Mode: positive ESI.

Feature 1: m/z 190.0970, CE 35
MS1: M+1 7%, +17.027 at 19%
93.0694 4.7 (C7H9+ (loss of C3H3N3O)), 103.0537 10.4 (C8H7+ (loss of C2H5N3O)), 120.0802 100.0 (C8H10N+ (loss of C2H2N2O)), 190.0967 19.1 (precursor)
What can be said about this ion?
Ion C10H12N3O+, likely [M+H]+ of C10H11N3O; structure open. Estimated probability 0.98. Elutes at 3.4 min.
Chance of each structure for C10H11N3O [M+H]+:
  2-amino-4-benzyl-1,4-dihydroimidazol-5-one, NC1=NC(Cc2ccccc2)C(=O)N1 13%
  none of these 87%

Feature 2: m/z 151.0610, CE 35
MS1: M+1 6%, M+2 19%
55.0287 5.7 (C2H3N2+ (loss of C4H4N2O)), 55.9205 1.3, 67.0287 2.1 (C3H3N2+ (loss of C3H4N2O)), 82.0395 8.3 (C3H4N3+ (loss of C3H3NO)), 89.0594 1.4, 94.0283 3.3 (C5H4NO+ (loss of CH3N3)), 94.0395 11.8 (C4H4N3+ (loss of C2H3NO)), 110.0343 32.6 (C4H4N3O+ (loss of C2H3N)), 112.0500 1.4 (C4H6N3O+ (loss of C2HN)), 124.0502 1.5 (C5H6N3O+ (loss of HCN)), 128.0450 3.0, 151.0608 100.0 (precursor)
Annotation?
The ion is C6H7N4O+. Estimated probability 1.00. Elutes at 3.4 min.

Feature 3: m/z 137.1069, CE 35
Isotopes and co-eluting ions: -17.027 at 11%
65.0671 3.7, 67.0847 3.9, 95.0598 25.0 (C5H7N2+ (loss of C3H6)), 96.0677 11.7, 104.0478 4.4, 111.0797 3.9, 111.1366 3.4, 115.8832 4.1, 137.1066 100.0 (precursor)
What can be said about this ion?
Ion C8H13N2+, likely [M+H]+ of C8H12N2; structure open. Estimated probability 0.96. Elutes at 3.4 min.
Chance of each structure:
  2-Isopropyl-5-methylpyrazine, Cc1cnc(C(C)C)cn1 as [M+H]+ 35%
  3-methyl-1-propan-2-ylpyrazin-1-ium, Cc1c[n+](C(C)C)ccn1 as [M]+ 5%
  2-(cyclopropylmethyl)-1-methylimidazole, Cn1ccnc1CC1CC1 as [M+H]+ 3%
  none of these 57%

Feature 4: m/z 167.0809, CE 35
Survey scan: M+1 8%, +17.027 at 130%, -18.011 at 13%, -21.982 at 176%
68.0491 100.0 (C4H6N+ (loss of C4H5NO2)), 70.0648 8.4 (C4H8N+ (loss of C4H3NO2)), 82.0647 9.6 (C5H8N+ (loss of C3H3NO2)), 84.9593 12.6, 94.0645 6.3 (C6H8N+ (loss of C2H3NO2)), 96.9976 5.5, 107.0598 6.4 (C6H7N2+ (loss of C2H4O2)), 111.0911 39.8 (C6H11N2+ (loss of C2O2)), 125.0706 6.8 (C6H9N2O+ (loss of C2H2O)), 139.0859 34.6 (C7H11N2O+ (loss of CO))
Best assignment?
The ion is C8H11N2O2+. Estimated probability 0.99. Elutes at 3.5 min.

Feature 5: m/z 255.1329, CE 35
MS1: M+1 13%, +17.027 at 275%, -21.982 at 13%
68.0491 12.3 (C4H6N+ (loss of C8H13NO4)), 70.0648 8.7 (C4H8N+ (loss of C8H11NO4)), 86.0595 100.0 (C4H8NO+ (loss of C8H11NO3)), 96.0443 9.4 (C5H6NO+ (loss of C7H13NO3)), 128.8443 9.1, 169.0270 10.1, 169.9712 10.0, 208.8623 8.7, 232.8720 9.3
Annotation?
The ion is C12H19N2O4+. Estimated probability 0.95. Elutes at 3.5 min.

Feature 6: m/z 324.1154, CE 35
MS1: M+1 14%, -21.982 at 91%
108.9304 3.0, 121.0756 3.1 (C7H9N2+), 146.9219 3.1, 153.1577 2.9, 196.0573 4.2 (C7H11NNaO4+ (loss of C5H8N2O2)), 221.0890 7.6 (C9H14N2NaO3+ (loss of C3H5NO3)), 267.0945 12.2 (C10H16N2NaO5+ (loss of C2H3NO)), 269.0831 3.2, 324.1156 100.0 (precursor)
Identity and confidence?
Ion C12H19N3NaO6+, likely [M+Na]+ of C12H19N3O6; structure open. Estimated probability 0.94. Elutes at 3.5 min.
Chance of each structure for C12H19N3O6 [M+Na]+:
  CC(=O)N1CC(O)CC1C(=O)NC(C)C(=O)NCC(=O)O (in silico) 10%
  none of these 90%

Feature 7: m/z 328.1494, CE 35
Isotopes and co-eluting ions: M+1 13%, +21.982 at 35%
65.9712 6.7, 70.0648 22.2 (C4H8N+), 75.0257 14.1, 86.0597 11.3 (C4H8NO+), 89.0593 10.5 (C4H9O2+), 93.0362 17.7, 98.0595 100.0 (C5H8NO+), 98.9837 22.3, 116.0704 10.9 (C5H10NO2+), 126.0544 35.6 (C6H8NO2+), 128.0698 11.0 (C6H10NO2+), 203.1018 11.3 (C8H15N2O4+ (loss of C6H7NO2)), 211.1066 12.4 (C10H15N2O3+ (loss of C4H7NO3)), 239.1011 12.3 (C11H15N2O4+ (loss of C3H7NO2))
What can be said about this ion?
Ion C14H22N3O6+, likely [M+H]+ of C14H21N3O6; structure open. Estimated probability 0.95. Elutes at 3.5 min.
Chance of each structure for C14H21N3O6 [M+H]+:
  CC(NC(=O)C1CC(O)CN1C(=O)C1CCCN1C=O)C(=O)O (in silico) 22%
  none of these 78%

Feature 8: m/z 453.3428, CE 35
68.8788 4.4, 78.9530 5.0, 98.1375 4.9, 100.1116 15.4 (C6H14N+), 125.1525 4.2, 139.0842 4.6, 182.1532 7.6 (C11H20NO+), 184.0237 4.7, 206.9472 4.4, 209.1641 13.7 (C12H21N2O+), 210.1479 16.9 (C12H20NO2+), 226.1918 5.8, 435.3316 22.8 (C24H43N4O3+ (loss of H2O)), 453.3424 100.0 (precursor)
Which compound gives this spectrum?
The ion is C24H45N4O4+. Likely class: Lactams. Estimated probability 1.00. Elutes at 3.5 min.

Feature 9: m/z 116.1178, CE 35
57.0695 27.9 (C4H9+ (loss of CH5N3)), 60.0553 25.8, 61.9098 2.7, 70.0647 34.6 (C4H8N+ (loss of CH6N2)), 74.0959 17.9 (C4H12N+ (loss of CH2N2)), 74.0980 4.0, 78.0810 2.7, 89.8908 3.6, 99.0911 10.0 (C5H11N2+ (loss of NH3)), 116.1176 100.0 (precursor)
What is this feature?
Ion C5H14N3+, likely [M+H]+ of C5H13N3; structure open. Likely class: Organonitrogen compounds. Estimated probability 0.99. Elutes at 3.5 min.
Chance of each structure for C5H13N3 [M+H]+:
  2-butylguanidine, CCCCN=C(N)N 22%
  none of these 78%

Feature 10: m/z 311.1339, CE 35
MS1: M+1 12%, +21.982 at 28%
70.0647 27.3 (C4H8N+), 110.0793 6.1, 119.8679 8.0, 119.9284 6.8, 141.0652 100.0 (C6H9N2O2+ (loss of C7H10N2O3)), 148.8301 6.6, 148.9834 6.1, 169.0599 31.4 (C7H9N2O3+ (loss of C6H10N2O2)), 187.0705 40.2 (C7H11N2O4+ (loss of C6H8N2O)), 197.0547 57.0 (C8H9N2O4+ (loss of C5H10N2O)), 232.0162 7.1, 260.1178 7.9, 266.1125 46.9 (C12H16N3O4+ (loss of CH3NO)), 284.0064 7.7
Best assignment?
The ion is C13H19N4O5+. Likely class: Carboxylic acids and derivatives. Estimated probability 0.99. Elutes at 3.5 min.

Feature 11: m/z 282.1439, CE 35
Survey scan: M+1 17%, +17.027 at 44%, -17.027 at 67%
70.0647 100.0 (C4H8N+), 155.0809 5.1 (C7H11N2O2+ (loss of C6H9NO2)), 183.0757 20.8 (C8H11N2O3+ (loss of C5H9NO))
Identity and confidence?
Tentative composition C13H20N3O4+. Estimated probability 0.78. Elutes at 3.5 min.

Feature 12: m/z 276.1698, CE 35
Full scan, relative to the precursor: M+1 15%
68.0491 11.1 (C4H6N+), 94.0646 11.8 (C6H8N+ (loss of C9H14N2O2)), 95.0598 77.4 (C5H7N2+ (loss of C10H15NO2)), 138.1270 13.1 (C9H16N+ (loss of C6H6N2O2)), 150.1271 23.4 (C10H16N+ (loss of C5H6N2O2)), 162.1018 7.7 (C9H12N3+ (loss of C6H10O2)), 188.1427 7.4 (C13H18N+ (loss of C2H4N2O2)), 232.1799 100.0 (C14H22N3+ (loss of CO2))
Annotation?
The ion is C15H22N3O2+. Estimated probability 0.95. Elutes at 3.5 min.
Chance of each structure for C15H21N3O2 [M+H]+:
  CCCCCc1cccn1C(Cc1cnc[nH]1)C(=O)O (in silico) 12%
  none of these 88%

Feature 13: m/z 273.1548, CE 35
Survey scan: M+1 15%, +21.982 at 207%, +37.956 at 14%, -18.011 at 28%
72.0804 100.0 (C4H10N+), 86.0594 4.3 (C4H8NO+ (loss of C7H13N3O3)), 100.0751 8.3 (C5H10NO+ (loss of C6H11N3O3)), 132.0651 5.2 (C5H10NO3+ (loss of C6H11N3O)), 171.1120 4.5 (C8H15N2O2+ (loss of C3H6N2O2)), 185.0910 4.6 (C8H13N2O3+ (loss of C3H8N2O)), 199.1069 8.7 (C9H15N2O3+ (loss of C2H6N2O))
What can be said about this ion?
Ion C11H21N4O4+, likely [M+H]+ of C11H20N4O4; structure open. Estimated probability 0.80. Elutes at 3.5 min.
Chance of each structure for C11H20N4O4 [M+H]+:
  CC(NC(=O)C(NC=O)C(C)C)C(=O)NCC(N)=O (in silico) 13%
  none of these 87%

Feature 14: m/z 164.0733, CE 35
58.0648 6.2 (C3H8N+ (loss of C3H6O2S)), 72.0441 5.2 (C3H6NO+ (loss of C3H8OS)), 100.0751 100.0 (C5H10NO+ (loss of CH4OS)), 105.0365 6.7 (C4H9OS+ (loss of C2H5NO))
What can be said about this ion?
The ion is C6H14NO2S+. Estimated probability 0.99. Elutes at 3.6 min.

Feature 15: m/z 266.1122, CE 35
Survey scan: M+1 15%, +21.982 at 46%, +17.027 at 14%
60.0866 8.4, 70.0647 47.3 (C4H8N+ (loss of C8H8N2O4)), 80.0490 8.8 (C5H6N+ (loss of C7H10N2O4)), 92.9479 8.7, 94.0283 51.9 (C5H4NO+ (loss of C7H12N2O3)), 116.0700 100.0 (C5H10NO2+ (loss of C7H6N2O2)), 123.0366 7.3, 144.1422 8.2, 151.0497 13.2 (C7H7N2O2+ (loss of C5H9NO2)), 173.0914 18.2 (C7H13N2O3+ (loss of C5H3NO)), 211.9359 8.6, 266.1106 13.8 (precursor)
Which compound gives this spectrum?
Ion C12H16N3O4+, likely [M+H]+ of C12H15N3O4; structure open. Likely class: Carboxylic acids and derivatives. Estimated probability 0.97. Elutes at 3.6 min.
Chance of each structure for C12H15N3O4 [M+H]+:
  O=C(NCC(=O)N1CCCC1C(=O)O)c1ccc[nH]1 (in silico) 21%
  none of these 79%

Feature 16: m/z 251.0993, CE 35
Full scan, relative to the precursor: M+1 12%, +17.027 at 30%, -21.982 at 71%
59.0488 17.8 (C3H7O+ (loss of C7H9N2NaO3)), 61.9842 4.8, 68.0422 5.0, 82.0070 5.8, 98.9836 28.1, 149.1067 100.0 (C9H13N2+ (loss of CH3NaO4)), 150.1151 6.4, 162.0517 6.1 (C7H9NNaO2+ (loss of C3H7NO2)), 180.0624 34.9 (C7H11NNaO3+ (loss of C3H5NO)), 205.1691 38.3, 236.7924 5.2, 251.0994 71.8 (precursor)
What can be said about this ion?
Ion C10H16N2NaO4+, likely [M+Na]+ of C10H16N2O4; structure open. Another ion of the same compound would help confirm this. Estimated probability 0.93. Elutes at 3.6 min.

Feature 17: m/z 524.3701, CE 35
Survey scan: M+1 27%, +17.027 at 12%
86.0959 6.6 (C5H12N+), 89.0591 7.3, 124.9993 7.6 (C2H6O4P+), 133.0851 4.7, 184.0725 100.0 (C5H15NO4P+), 524.3701 11.8 (precursor)
What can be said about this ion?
The ion is C26H55NO7P+. Likely class: Glycerophospholipids. Estimated probability 1.00. Elutes at 3.6 min.

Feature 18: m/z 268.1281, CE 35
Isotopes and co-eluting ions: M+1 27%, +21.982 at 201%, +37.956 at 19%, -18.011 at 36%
68.0491 19.9 (C4H6N+), 70.0648 100.0 (C4H8N+ (loss of C8H10N2O4)), 86.0596 37.0 (C4H8NO+ (loss of C8H10N2O3)), 114.0544 65.0 (C5H8NO2+ (loss of C7H10N2O2)), 116.0699 15.1 (C5H10NO2+ (loss of C7H8N2O2)), 125.0704 21.1 (C6H9N2O+ (loss of C6H9NO3)), 127.0864 10.4 (C6H11N2O+ (loss of C6H7NO3)), 127.1526 7.1, 142.0492 18.9 (C6H8NO3+ (loss of C6H10N2O)), 177.0695 7.8, 181.0602 21.0 (C8H9N2O3+ (loss of C4H9NO)), 199.0708 9.9 (C8H11N2O4+ (loss of C4H7N)), 250.1178 28.7 (C12H16N3O3+ (loss of H2O)), 268.1259 8.1 (precursor)
What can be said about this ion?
Ion C12H18N3O4+, likely [M+H]+ of C12H17N3O4; structure open. Estimated probability 0.95. Elutes at 3.7 min.

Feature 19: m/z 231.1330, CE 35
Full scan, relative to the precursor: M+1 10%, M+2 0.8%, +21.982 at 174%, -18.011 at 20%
70.0647 32.3 (C4H8N+ (loss of C6H11NO4)), 112.0751 100.0 (C6H10NO+ (loss of C4H9NO3)), 130.0857 6.6 (C6H12NO2+ (loss of C4H7NO2)), 154.0856 4.5 (C8H12NO2+ (loss of C2H7NO2)), 172.0960 37.3 (C8H14NO3+ (loss of C2H5NO)), 189.1227 5.8 (C8H17N2O3+ (loss of C2H2O)), 213.1225 5.6 (C10H17N2O3+ (loss of H2O))
Identity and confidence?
Ion C10H19N2O4+, likely [M+H]+ of C10H18N2O4; structure open. Likely class: Carboxylic acids and derivatives. Estimated probability 0.96. Elutes at 3.7 min.

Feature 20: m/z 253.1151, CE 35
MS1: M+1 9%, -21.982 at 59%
63.9137 0.9, 98.9835 2.0, 141.9712 0.9, 151.0835 1.0 (C6H12N2NaO+ (loss of C4H6O3)), 193.0940 2.3 (C8H14N2NaO2+ (loss of C2H4O2)), 194.0779 9.3 (C8H13NNaO3+ (loss of C2H5NO)), 253.1148 100.0 (precursor)
What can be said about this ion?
Ion C10H18N2NaO4+, likely [M+Na]+ of C10H18N2O4; structure open. Estimated probability 0.99. Elutes at 3.7 min.
Chance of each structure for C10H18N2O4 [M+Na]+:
  N,N'-Diacetyl-lysine, CC(=O)NCCCCC(NC(C)=O)C(=O)O 13%
  none of these 87%

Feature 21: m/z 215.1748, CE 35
55.0539 7.6 (C4H7+ (loss of C7H16N2O2)), 61.0392 27.0, 67.0538 16.5 (C5H7+ (loss of C6H16N2O2)), 70.0647 21.3 (C4H8N+ (loss of C7H15NO2)), 71.0123 12.8 (C3H3O2+ (loss of C8H20N2)), 72.0803 66.7 (C4H10N+ (loss of C7H13NO2)), 74.0960 8.6 (C4H12N+ (loss of C7H11NO2)), 85.0392 21.7 (C3H5N2O+ (loss of C8H18O)), 95.0850 26.1 (C7H11+ (loss of C4H12N2O2)), 98.0595 24.9 (C5H8NO+ (loss of C6H15NO)), 109.1005 9.8 (C8H13+ (loss of C3H10N2O2)), 155.1060 100.0 (C9H15O2+ (loss of C2H8N2)), 169.1693 35.3 (C10H21N2+ (loss of CH2O2)), 215.1747 87.3 (precursor)
Annotation?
Ion C11H23N2O2+, likely [M+H]+ of C11H22N2O2; structure open. Estimated probability 0.93. Elutes at 3.7 min.

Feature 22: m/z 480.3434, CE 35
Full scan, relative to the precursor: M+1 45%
86.0960 14.7 (C5H12N+), 89.0593 15.2, 92.9225 8.0, 103.0429 7.7, 104.1065 43.0 (C5H14NO+), 124.9994 12.2 (C2H6O4P+), 181.0252 11.6 (C5H10O5P+), 184.0725 19.3 (C5H15NO4P+), 239.2773 8.1, 240.0983 14.7 (C8H19NO5P+), 292.3205 10.2, 374.3275 7.5, 405.1768 8.4, 480.3435 100.0 (precursor)
Which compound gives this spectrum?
Ion C24H51NO6P+, likely [M+H]+ of C24H50NO6P; structure open. Likely class: Glycerophospholipids. Estimated probability 0.91. Elutes at 3.7 min.

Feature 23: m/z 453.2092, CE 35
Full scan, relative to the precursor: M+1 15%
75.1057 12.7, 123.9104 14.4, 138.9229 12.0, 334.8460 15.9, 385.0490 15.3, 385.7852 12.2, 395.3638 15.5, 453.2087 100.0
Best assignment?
No annotation. Elutes at 3.7 min.

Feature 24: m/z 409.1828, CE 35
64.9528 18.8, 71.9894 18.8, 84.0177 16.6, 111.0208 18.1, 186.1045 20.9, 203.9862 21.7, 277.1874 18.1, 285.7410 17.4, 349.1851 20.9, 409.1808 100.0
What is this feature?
No confident match or formula. Elutes at 3.7 min.

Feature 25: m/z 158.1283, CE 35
57.0445 8.8 (C2H5N2+ (loss of C5H11NO)), 57.0695 7.3 (C4H9+ (loss of C3H7N3O)), 58.0648 5.9 (C3H8N+ (loss of C4H8N2O)), 67.0538 6.2 (C5H7+ (loss of C2H9N3O)), 74.0708 30.0, 84.0804 35.9 (C5H10N+ (loss of C2H6N2O)), 85.0643 100.0 (C5H9O+ (loss of C2H7N3)), 158.1281 28.4 (precursor)
What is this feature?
Ion C7H16N3O+, likely [M+H]+ of C7H15N3O; structure open. Estimated probability 0.98. Elutes at 3.7 min.

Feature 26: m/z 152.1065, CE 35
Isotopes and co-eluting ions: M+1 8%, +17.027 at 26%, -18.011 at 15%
55.0540 7.5 (C4H7+ (loss of C5H7NO)), 64.9641 6.0, 80.0490 10.7 (C5H6N+ (loss of C4H8O)), 93.0568 31.0 (C6H7N+•), 108.0803 100.0 (C7H10N+ (loss of C2H4O)), 152.1063 88.8 (precursor)
Which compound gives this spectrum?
Ion C9H14NO+, likely [M+H]+ of C9H13NO; structure open. Estimated probability 0.87. Elutes at 3.8 min.

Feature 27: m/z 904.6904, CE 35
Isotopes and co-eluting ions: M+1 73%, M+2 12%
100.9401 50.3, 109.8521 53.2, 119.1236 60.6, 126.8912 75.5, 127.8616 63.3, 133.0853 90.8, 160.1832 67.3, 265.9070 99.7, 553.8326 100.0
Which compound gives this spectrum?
No confident match or formula. Elutes at 3.8 min.

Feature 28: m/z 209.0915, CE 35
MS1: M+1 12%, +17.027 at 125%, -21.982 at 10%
59.0489 4.1 (C3H7O+ (loss of C7H6N2O2)), 70.0647 100.0 (C4H8N+ (loss of C6H5NO3)), 84.0439 33.7 (C4H6NO+ (loss of C6H7NO2)), 125.0702 10.9 (C6H9N2O+ (loss of C4H4O2)), 181.0964 38.2 (C9H13N2O2+ (loss of CO)), 209.0913 10.1 (precursor)
Identity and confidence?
The ion is C10H13N2O3+. Likely class: Carboxylic acids and derivatives. Estimated probability 1.00. Elutes at 3.9 min.

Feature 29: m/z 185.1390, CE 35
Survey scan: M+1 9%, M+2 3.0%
70.0647 100.0 (C4H8N+ (loss of C4H9N3O)), 112.0864 25.6 (C5H10N3+ (loss of C3H7NO)), 116.9712 6.1, 117.9791 9.9, 185.1390 6.1 (precursor)
Best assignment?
The ion is C8H17N4O+. Estimated probability 0.97. Elutes at 4.0 min.

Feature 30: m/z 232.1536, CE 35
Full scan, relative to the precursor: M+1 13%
60.0804 8.1 (C3H10N+ (loss of C8H12O4)), 85.0279 100.0 (C4H5O2+ (loss of C7H17NO2)), 173.0800 9.6 (C8H13O4+ (loss of C3H9N)), 232.1533 17.5 (precursor)
What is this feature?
Level 3: CAR 4:0 | C11H21NO4 | [M+H]+. Branching and the place of the chain on the backbone are not determined. Elutes at 4.1 min.

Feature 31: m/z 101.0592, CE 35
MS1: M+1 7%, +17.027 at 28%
59.0488 100.0 (C3H7O+ (loss of C2H2O)), 101.0591 26.0 (precursor)
What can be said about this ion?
The ion is C5H9O2+. May be an in-source fragment. Estimated probability 0.98. Elutes at 4.1 min.

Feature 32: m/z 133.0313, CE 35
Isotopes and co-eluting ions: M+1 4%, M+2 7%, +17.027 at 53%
69.0331 100.0 (C4H5O+ (loss of CH4OS)), 105.0363 20.3 (C4H9OS+ (loss of CO)), 133.0311 11.4 (precursor)
What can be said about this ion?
Tentative composition C5H9O2S+. Estimated probability 0.81. Elutes at 4.2 min.

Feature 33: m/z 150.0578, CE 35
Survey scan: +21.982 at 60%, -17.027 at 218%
69.0331 22.8 (C4H5O+ (loss of CH7NOS)), 86.0596 100.0 (C4H8NO+ (loss of CH4OS)), 133.0311 13.7 (C5H9O2S+ (loss of NH3))
What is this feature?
Ion C5H12NO2S+, likely [M+H]+ of C5H11NO2S; structure open. Estimated probability 0.96. Elutes at 4.2 min.
Chance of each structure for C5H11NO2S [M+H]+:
  4-methylsulfinylbutanamide, CS(=O)CCCC(N)=O 11%
  none of these 89%

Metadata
Organism or sample type: Homo sapiens
Instrument: Obitrap ID-X Tribrid
Study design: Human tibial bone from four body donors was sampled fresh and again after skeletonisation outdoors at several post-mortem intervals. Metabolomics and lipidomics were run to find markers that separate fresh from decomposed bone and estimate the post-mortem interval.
Sample metadata: time: 2-10 days (fresh, pre-placement); material: tibial bone; clinical group: deceased body donor; decomposition stage: Fresh; method: HILIC, positive ESI, metabolomics
Project: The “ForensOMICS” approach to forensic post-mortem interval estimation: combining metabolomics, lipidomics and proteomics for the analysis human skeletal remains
